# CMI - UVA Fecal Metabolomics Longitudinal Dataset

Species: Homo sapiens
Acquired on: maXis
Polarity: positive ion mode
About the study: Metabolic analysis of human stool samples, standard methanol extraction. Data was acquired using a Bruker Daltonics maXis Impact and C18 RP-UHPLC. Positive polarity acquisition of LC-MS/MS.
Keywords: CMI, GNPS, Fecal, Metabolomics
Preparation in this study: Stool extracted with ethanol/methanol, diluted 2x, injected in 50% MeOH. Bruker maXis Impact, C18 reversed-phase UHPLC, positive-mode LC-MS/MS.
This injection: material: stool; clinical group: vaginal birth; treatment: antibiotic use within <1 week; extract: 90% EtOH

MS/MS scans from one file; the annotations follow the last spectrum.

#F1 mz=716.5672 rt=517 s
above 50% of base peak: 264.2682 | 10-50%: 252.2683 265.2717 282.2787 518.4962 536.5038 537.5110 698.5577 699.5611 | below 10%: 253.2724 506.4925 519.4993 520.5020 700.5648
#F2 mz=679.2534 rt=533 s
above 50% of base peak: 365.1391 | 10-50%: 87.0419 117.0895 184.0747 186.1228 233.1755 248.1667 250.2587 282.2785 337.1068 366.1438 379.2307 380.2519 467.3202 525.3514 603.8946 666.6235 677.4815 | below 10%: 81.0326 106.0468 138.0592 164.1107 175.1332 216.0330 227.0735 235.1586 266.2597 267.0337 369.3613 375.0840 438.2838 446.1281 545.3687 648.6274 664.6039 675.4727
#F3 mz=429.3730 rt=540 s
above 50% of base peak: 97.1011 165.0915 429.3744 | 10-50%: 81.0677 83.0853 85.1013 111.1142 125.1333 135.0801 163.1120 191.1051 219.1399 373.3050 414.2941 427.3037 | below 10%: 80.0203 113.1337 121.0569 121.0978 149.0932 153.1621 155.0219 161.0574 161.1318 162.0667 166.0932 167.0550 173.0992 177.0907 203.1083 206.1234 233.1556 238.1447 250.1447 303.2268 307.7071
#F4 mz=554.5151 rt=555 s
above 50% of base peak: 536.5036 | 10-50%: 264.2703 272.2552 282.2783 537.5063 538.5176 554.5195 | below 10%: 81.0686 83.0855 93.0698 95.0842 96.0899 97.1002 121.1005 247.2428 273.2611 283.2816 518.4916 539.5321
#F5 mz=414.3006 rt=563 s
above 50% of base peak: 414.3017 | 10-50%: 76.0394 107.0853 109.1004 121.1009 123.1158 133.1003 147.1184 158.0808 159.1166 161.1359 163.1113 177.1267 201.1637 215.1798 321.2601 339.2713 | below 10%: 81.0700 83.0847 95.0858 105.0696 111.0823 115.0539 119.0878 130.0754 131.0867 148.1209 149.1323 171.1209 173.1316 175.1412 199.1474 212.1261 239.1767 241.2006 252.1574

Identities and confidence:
F1 (716.5672): C40H78NO9+; most likely C40H77NO9 as [M+H]+. No structure assigned.
Fragment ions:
  536.5038 C34H66NO3+ (loss of C6H12O6)
  282.2787 C18H36NO+
  264.2682 C18H34N+
  252.2683 C17H34N+
F2 (679.2534): No confident match or formula.
F3 (429.3730): Composition C29H49O2+; not identified further.
Fragment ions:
  429.3744 precursor
  177.0907 C11H13O2+
  165.0915 C10H13O2+
  163.1120 C11H15O+
  161.1318 C12H17+
  135.0801 C9H11O+
  97.1011 C7H13+
  85.1013 C6H13+
  83.0853 C6H11+
F4 (554.5151): C34H68NO4+; most likely C34H67NO4 as [M+H]+. No structure assigned. Class: Sphingolipids.
Fragment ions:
  554.5195 precursor
  536.5036 C34H66NO3+ (loss of H2O)
  518.4916 C34H64NO2+ (loss of 2 H2O)
  282.2783 C18H36NO+
  121.1005 C9H13+
  93.0698 C7H9+
  83.0855 C6H11+
F5 (414.3006): Glycoursodeoxycholic acid, CC(CCC(=O)NCC(=O)O)C1CCC2C3C(O)CC4CC(O)CCC4(C)C3CCC12C or a close isomer (C26H43NO5, [M+H-2H2O]+). Class: Steroids and steroid derivatives.
Fragment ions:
  414.3017 precursor
  215.1798 C16H23+ (loss of C10H17NO3)
  201.1637 C15H21+
  199.1474 C15H19+
  177.1267 C12H17O+
  173.1316 C13H17+
  163.1113 C11H15O+
  159.1166 C12H15+
  158.0808 C7H12NO3+
  149.1323 C11H17+
  133.1003 C10H13+
  123.1158 C9H15+
  121.1009 C9H13+
  115.0539 C9H7+
  109.1004 C8H13+
  107.0853 C8H11+
  105.0696 C8H9+
  95.0858 C7H11+
  83.0847 C6H11+
  81.0700 C6H9+
  76.0394 C2H6NO2+
Candidates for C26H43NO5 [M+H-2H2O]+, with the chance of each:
  Glycoursodeoxycholic acid, CC(CCC(=O)NCC(=O)O)C1CCC2C3C(O)CC4CC(O)CCC4(C)C3CCC12C (40%)
  Glycohyodeoxycholic acid, CC(CCC(=O)NCC(=O)O)C1CCC2C3CC(O)C4CC(O)CCC4(C)C3CCC12C (4%)
  other (56%)
